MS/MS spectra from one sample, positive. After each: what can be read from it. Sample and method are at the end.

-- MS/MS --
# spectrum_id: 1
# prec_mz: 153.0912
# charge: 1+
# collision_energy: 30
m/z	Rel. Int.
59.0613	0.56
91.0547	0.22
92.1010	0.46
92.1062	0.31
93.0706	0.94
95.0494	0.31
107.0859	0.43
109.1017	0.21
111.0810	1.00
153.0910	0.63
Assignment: Composition C9H13O2+; not identified further. It comes off at 6 s.
Annotated peaks: 91.0547 = C7H7+; 93.0706 = C7H9+; 95.0494 = C6H7O+; 107.0859 = C8H11+; 109.1017 = C8H13+; 111.0810 = C7H11O+; 153.0910 = C9H13O2+ precursor

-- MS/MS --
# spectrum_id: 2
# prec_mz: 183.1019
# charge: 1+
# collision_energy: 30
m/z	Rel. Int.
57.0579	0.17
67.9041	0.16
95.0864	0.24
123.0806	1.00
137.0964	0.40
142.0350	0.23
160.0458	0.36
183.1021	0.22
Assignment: Composition C10H15O3+; not identified further. It comes off at 6 s.
Annotated peaks: 95.0864 = C7H11+; 123.0806 = C8H11O+; 137.0964 = C9H13O+; 183.1021 = C10H15O3+ precursor

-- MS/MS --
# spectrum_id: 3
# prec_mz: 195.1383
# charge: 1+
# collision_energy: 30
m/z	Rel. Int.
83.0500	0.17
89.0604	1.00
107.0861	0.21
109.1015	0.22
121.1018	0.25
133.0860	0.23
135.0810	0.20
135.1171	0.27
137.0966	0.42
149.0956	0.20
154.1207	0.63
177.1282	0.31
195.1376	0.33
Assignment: Ion C12H19O2+, likely [M+H]+ of C12H18O2; structure open. It comes off at 7 s.
Annotated peaks: 83.0500 = C5H7O+; 107.0861 = C8H11+; 109.1015 = C8H13+; 121.1018 = C9H13+; 135.0810 = C9H11O+; 135.1171 = C10H15+; 137.0966 = C9H13O+; 177.1282 = C12H17O+; 195.1376 = C12H19O2+ precursor

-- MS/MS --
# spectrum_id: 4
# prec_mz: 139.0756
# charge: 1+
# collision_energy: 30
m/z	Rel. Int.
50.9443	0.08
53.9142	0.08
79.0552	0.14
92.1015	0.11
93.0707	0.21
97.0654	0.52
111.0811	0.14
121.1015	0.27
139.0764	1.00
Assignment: Composition C8H11O2+; not identified further. It comes off at 7 s.
Annotated peaks: 79.0552 = C6H7+; 93.0707 = C7H9+; 97.0654 = C6H9O+; 111.0811 = C7H11O+; 139.0764 = C8H11O2+ precursor
Ranked candidates for C8H10O2 [M+H]+: 2-Acetyl-3,5-dimethylfuran, CC(=O)c1oc(C)cc1C (0.04); 3-Acetyl-2,5-dimethylfuran, CC(=O)c1cc(C)oc1C (0.04); 1-(4,5-dimethylfuran-2-yl)ethanone, CC(=O)c1cc(C)c(C)o1 (0.04); [(E)-hex-2-en-4-ynyl] acetate, CC#CC=CCOC(C)=O (0.03); something else (0.85)

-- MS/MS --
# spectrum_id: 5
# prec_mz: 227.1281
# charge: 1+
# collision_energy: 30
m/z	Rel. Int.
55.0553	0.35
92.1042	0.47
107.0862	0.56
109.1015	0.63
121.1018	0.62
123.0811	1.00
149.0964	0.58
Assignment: Composition C12H19O4+; not identified further. It comes off at 7 s.
Annotated peaks: 55.0553 = C4H7+; 107.0862 = C8H11+; 109.1015 = C8H13+; 121.1018 = C9H13+; 123.0811 = C8H11O+; 149.0964 = C10H13O+

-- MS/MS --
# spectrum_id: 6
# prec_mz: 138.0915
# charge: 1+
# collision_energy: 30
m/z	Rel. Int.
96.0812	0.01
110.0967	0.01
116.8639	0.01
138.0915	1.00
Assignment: Composition C8H12NO+; not identified further. It comes off at 10 s.
Annotated peaks: 96.0812 = C6H10N+; 110.0967 = C7H12N+; 138.0915 = C8H12NO+ precursor
Ranked candidates for C8H11NO [M+H]+: 2-isocyanato-1-methyl-1-prop-1-en-2-ylcyclopropane, C=C(C)C1(C)CC1N=C=O (0.11); 7-ethenyl-4-azaspiro[2.4]heptan-5-one, C=CC1CC(=O)NC12CC2 (0.05); 4-ethenyl-1-prop-2-enylazetidin-2-one, C=CCN1C(=O)CC1C=C (0.05); something else (0.79)

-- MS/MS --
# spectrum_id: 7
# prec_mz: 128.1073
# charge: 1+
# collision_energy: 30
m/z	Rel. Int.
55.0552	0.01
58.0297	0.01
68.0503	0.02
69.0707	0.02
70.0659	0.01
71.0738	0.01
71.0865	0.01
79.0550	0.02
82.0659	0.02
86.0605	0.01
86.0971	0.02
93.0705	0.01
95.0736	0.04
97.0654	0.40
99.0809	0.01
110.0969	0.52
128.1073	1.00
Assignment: Composition C7H14NO+; not identified further. It comes off at 10 s.
Annotated peaks: 69.0707 = C5H9+; 82.0659 = C5H8N+; 86.0971 = C5H12N+; 97.0654 = C6H9O+; 110.0969 = C7H12N+; 128.1073 = C7H14NO+ precursor

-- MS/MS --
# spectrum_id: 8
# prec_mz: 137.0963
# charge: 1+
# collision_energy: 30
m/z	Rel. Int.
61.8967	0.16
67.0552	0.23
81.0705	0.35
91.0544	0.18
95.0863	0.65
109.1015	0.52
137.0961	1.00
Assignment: Composition C9H13O+; not identified further. It comes off at 10 s.
Annotated peaks: 67.0552 = C5H7+; 81.0705 = C6H9+; 91.0544 = C7H7+; 95.0863 = C7H11+; 109.1015 = C8H13+; 137.0961 = C9H13O+ precursor
Ranked candidates for C9H12O [M+H]+: 4-Ethyl-2-methylphenol, CCc1ccc(O)c(C)c1 (0.05); 2-Ethyl-6-methylphenol, CCc1cccc(C)c1O (0.04); Cc1ccc(C(C)O)cc1 (0.04); 2-Ethyl-4-methylphenol, CCc1cc(C)ccc1O (0.03); something else (0.84)

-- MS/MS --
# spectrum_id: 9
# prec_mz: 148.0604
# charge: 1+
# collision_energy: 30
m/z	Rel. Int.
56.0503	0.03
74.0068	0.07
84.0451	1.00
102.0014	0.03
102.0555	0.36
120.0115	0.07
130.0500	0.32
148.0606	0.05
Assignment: [M+H]+ of glutamic acid (C5H9NO4); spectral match. NC(CCC(=O)O)C(=O)O. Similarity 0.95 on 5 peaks. It comes off at 13 s.
Annotated peaks: 56.0503 = C3H6N+; 84.0451 = C4H6NO+; 102.0555 = C4H8NO2+; 130.0500 = C5H8NO3+; 148.0606 = C5H10NO4+ precursor

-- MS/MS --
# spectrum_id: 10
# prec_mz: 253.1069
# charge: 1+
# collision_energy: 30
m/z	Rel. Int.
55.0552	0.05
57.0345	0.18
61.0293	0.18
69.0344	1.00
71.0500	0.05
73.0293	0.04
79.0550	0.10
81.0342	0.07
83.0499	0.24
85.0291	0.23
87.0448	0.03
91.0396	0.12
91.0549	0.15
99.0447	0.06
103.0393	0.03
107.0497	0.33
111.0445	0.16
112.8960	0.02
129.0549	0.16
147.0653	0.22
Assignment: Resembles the [M+H-H2O]+ spectrum of 4,6-O-Benzylidene-D-glucopyranose (OC1OC2COC(c3ccccc3)OC2C(O)C1O, m/z 251.0914); the precursor differs by +H2. That gives C13H17O5+. Treat the relationship as a lead only. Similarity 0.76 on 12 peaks. It comes off at 19 s.
Annotated peaks: 55.0552 = C4H7+; 57.0345 = C3H5O+; 69.0344 = C4H5O+; 71.0500 = C4H7O+; 79.0550 = C6H7+; 81.0342 = C5H5O+; 83.0499 = C5H7O+; 85.0291 = C4H5O2+; 87.0448 = C4H7O2+; 99.0447 = C5H7O2+; 107.0497 = C7H7O+; 111.0445 = C6H7O2+; 129.0549 = C6H9O3+

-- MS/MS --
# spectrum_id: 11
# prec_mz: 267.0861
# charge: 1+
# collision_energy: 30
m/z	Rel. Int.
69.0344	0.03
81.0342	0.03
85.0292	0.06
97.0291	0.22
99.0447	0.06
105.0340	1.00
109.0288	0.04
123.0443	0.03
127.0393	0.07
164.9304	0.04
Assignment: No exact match. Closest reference: 4,6-O-Benzylidene-D-glucopyranose, OC1OC2COC(c3ccccc3)OC2C(O)C1O ([M+H]+ 269.1020), shifted by -2.0157 (-H2). Likely C13H14O6, observed as [M+H]+. The link is tentative. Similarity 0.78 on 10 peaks. It comes off at 21 s.
Annotated peaks: 69.0344 = C4H5O+; 81.0342 = C5H5O+; 85.0292 = C4H5O2+; 97.0291 = C5H5O2+; 99.0447 = C5H7O2+; 105.0340 = C7H5O+; 127.0393 = C6H7O3+

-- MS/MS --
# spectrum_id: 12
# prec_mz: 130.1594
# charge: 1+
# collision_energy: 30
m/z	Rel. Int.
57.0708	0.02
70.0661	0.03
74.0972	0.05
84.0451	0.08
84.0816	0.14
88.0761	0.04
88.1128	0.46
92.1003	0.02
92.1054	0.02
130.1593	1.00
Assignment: Composition C8H20N+; not identified further. Likely class: Organonitrogen compounds. It comes off at 39 s.
Annotated peaks: 57.0708 = C4H9+; 74.0972 = C4H12N+; 88.1128 = C5H14N+; 130.1593 = C8H20N+ precursor

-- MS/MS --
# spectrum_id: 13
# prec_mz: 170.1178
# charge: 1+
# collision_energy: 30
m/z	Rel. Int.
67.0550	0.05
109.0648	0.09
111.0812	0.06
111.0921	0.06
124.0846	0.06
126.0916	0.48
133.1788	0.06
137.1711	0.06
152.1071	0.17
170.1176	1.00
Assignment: Composition C9H16NO2+; not identified further. It comes off at 46 s.
Annotated peaks: 67.0550 = C5H7+; 109.0648 = C7H9O+; 111.0812 = C7H11O+; 126.0916 = C7H12NO+; 152.1071 = C9H14NO+; 170.1176 = C9H16NO2+ precursor

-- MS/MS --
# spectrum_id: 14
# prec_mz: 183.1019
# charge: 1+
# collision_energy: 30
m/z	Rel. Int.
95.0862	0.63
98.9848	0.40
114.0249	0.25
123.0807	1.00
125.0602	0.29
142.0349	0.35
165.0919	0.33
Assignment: Composition C10H15O3+; not identified further. It comes off at 52 s.
Annotated peaks: 95.0862 = C7H11+; 123.0807 = C8H11O+; 125.0602 = C7H9O2+; 165.0919 = C10H13O2+

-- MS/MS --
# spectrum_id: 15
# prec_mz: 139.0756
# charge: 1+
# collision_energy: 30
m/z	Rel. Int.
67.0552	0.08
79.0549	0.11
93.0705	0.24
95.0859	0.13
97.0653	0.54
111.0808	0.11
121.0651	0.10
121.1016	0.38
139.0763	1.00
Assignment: Composition C8H11O2+; not identified further. It comes off at 53 s.
Annotated peaks: 67.0552 = C5H7+; 79.0549 = C6H7+; 93.0705 = C7H9+; 95.0859 = C7H11+; 97.0653 = C6H9O+; 111.0808 = C7H11O+; 121.0651 = C8H9O+; 139.0763 = C8H11O2+ precursor
Ranked candidates for C8H10O2 [M+H]+: 2-Acetyl-3,5-dimethylfuran, CC(=O)c1oc(C)cc1C (0.05); 3-Acetyl-2,5-dimethylfuran, CC(=O)c1cc(C)oc1C (0.05); 1-(4,5-dimethylfuran-2-yl)ethanone, CC(=O)c1cc(C)c(C)o1 (0.04); [(E)-hex-2-en-4-ynyl] acetate, CC#CC=CCOC(C)=O (0.03); something else (0.83)

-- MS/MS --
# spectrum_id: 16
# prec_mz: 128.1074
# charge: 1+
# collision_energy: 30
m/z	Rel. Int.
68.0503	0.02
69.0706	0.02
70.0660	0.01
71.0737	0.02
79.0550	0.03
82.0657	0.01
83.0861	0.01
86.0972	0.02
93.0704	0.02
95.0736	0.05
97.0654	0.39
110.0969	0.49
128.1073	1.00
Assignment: Composition C7H14NO+; not identified further. It comes off at 54 s.
Annotated peaks: 69.0706 = C5H9+; 79.0550 = C6H7+; 86.0972 = C5H12N+; 97.0654 = C6H9O+; 110.0969 = C7H12N+; 128.1073 = C7H14NO+ precursor

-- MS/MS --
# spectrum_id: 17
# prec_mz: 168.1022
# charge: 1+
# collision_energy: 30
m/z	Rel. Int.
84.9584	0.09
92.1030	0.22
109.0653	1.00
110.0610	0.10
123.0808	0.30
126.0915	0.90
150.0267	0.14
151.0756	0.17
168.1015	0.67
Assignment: Ion C9H14NO2+, likely [M+H]+ of C9H13NO2; structure open. It comes off at 56 s.
Annotated peaks: 109.0653 = C7H9O+; 110.0610 = C6H8NO+; 123.0808 = C8H11O+; 126.0915 = C7H12NO+; 151.0756 = C9H11O2+; 168.1015 = C9H14NO2+ precursor
Ranked candidates: Azaspirodecanedione, O=C1CC2(CCCC2)CC(=O)N1 as [M+H]+ (0.48); p-Tolyl acetate, CC(=O)Oc1ccc(C)cc1 as [M+NH4]+ (0.12); o-Tolyl acetate, CC(=O)Oc1ccccc1C as [M+NH4]+ (0.04); something else (0.36)

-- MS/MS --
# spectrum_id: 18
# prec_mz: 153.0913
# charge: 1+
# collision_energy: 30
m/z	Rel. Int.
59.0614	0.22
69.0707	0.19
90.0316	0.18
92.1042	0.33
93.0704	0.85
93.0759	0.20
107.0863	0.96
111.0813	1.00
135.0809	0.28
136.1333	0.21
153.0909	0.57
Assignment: Composition C9H13O2+; not identified further. It comes off at 61 s.
Annotated peaks: 69.0707 = C5H9+; 93.0704 = C7H9+; 107.0863 = C8H11+; 111.0813 = C7H11O+; 135.0809 = C9H11O+; 153.0909 = C9H13O2+ precursor

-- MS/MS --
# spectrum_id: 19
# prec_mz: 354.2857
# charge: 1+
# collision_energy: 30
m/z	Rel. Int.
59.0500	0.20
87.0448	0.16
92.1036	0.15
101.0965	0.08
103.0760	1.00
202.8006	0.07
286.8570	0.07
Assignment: Ion C17H40NO6+, likely [M+NH4]+ of C17H36O6; structure open. It comes off at 65 s.
Annotated peaks: 59.0500 = C3H7O+; 87.0448 = C4H7O2+; 101.0965 = C6H13O+; 103.0760 = C5H11O2+
Ranked candidates for C17H36O6 [M+NH4]+: CCCCOCCOCCOCOCCOCCOCCCC (0.32); something else (0.68)

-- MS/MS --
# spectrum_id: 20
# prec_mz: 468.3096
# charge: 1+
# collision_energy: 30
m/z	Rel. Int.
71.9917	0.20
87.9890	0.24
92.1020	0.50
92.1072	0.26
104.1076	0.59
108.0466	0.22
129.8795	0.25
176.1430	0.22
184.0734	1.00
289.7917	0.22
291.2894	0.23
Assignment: Lipid: LPC 14:0 (C22H46NO7P, [M+H]+). It comes off at 67 s.
Annotated peaks: 104.1076 = C5H14NO+; 184.0734 = C5H15NO4P+

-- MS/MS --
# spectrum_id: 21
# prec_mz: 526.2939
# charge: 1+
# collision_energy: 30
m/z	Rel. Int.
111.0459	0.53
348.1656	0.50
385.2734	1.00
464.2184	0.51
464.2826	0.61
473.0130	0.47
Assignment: [M+H]+ of LPE 22:6, C27H44NO7P (rule-based lipid annotation). Double-bond position and branching are not determined. It comes off at 80 s.

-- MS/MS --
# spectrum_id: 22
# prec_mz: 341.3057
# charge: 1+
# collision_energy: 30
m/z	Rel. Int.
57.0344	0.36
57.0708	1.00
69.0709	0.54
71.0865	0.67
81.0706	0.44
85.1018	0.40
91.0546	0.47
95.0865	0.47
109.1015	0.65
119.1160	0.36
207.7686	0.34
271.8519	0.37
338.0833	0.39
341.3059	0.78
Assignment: Composition C21H41O3+; not identified further. Likely class: Glycerolipids. May be an in-source fragment. It comes off at 92 s.
Annotated peaks: 57.0344 = C3H5O+; 57.0708 = C4H9+; 69.0709 = C5H9+; 71.0865 = C5H11+; 81.0706 = C6H9+; 85.1018 = C6H13+; 91.0546 = C7H7+; 95.0865 = C7H11+; 109.1015 = C8H13+; 341.3059 = C21H41O3+ precursor

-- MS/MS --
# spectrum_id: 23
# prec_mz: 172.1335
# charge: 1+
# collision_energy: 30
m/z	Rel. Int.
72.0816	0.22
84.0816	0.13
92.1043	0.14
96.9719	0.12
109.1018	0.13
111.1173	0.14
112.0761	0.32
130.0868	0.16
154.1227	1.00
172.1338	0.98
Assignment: Composition C9H18NO2+; not identified further. It comes off at 92 s.
Annotated peaks: 72.0816 = C4H10N+; 84.0816 = C5H10N+; 109.1018 = C8H13+; 111.1173 = C8H15+; 112.0761 = C6H10NO+; 130.0868 = C6H12NO2+; 154.1227 = C9H16NO+; 172.1338 = C9H18NO2+ precursor

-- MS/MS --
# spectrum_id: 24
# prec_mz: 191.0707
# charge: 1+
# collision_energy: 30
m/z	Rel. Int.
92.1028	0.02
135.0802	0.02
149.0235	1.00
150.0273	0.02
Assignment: Composition C11H11O3+; not identified further. It comes off at 93 s.
Annotated peaks: 149.0235 = C8H5O3+

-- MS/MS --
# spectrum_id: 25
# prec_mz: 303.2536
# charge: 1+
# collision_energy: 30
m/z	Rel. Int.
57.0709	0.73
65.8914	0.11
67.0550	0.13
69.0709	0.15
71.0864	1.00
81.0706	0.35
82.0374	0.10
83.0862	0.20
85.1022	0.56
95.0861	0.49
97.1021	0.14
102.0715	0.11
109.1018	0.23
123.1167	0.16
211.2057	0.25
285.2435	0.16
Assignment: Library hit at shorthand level: MG 14:0 | C17H34O4 | [M+H]+. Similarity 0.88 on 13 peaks. It comes off at 96 s.
Annotated peaks: 57.0709 = C4H9+; 67.0550 = C5H7+; 69.0709 = C5H9+; 71.0864 = C5H11+; 81.0706 = C6H9+; 83.0862 = C6H11+; 85.1022 = C6H13+; 95.0861 = C7H11+; 97.1021 = C7H13+; 109.1018 = C8H13+; 123.1167 = C9H15+; 285.2435 = C17H33O3+

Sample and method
Species: Homo sapiens
MS platform: Thermo Q Exactive Orbitrap
This injection: material: melanoma cells; method: positive ion mode, C18 reversed phase; extract: methanol; strain: A375; chromatography: Reversed phase; Phenomenex Kinetex C18 (30 x 2.1mm,1.7 um)
Title: Ranolazine induced metabolic rewiring improves melanoma responses to targeted therapy and immunotherapy - lipidomics
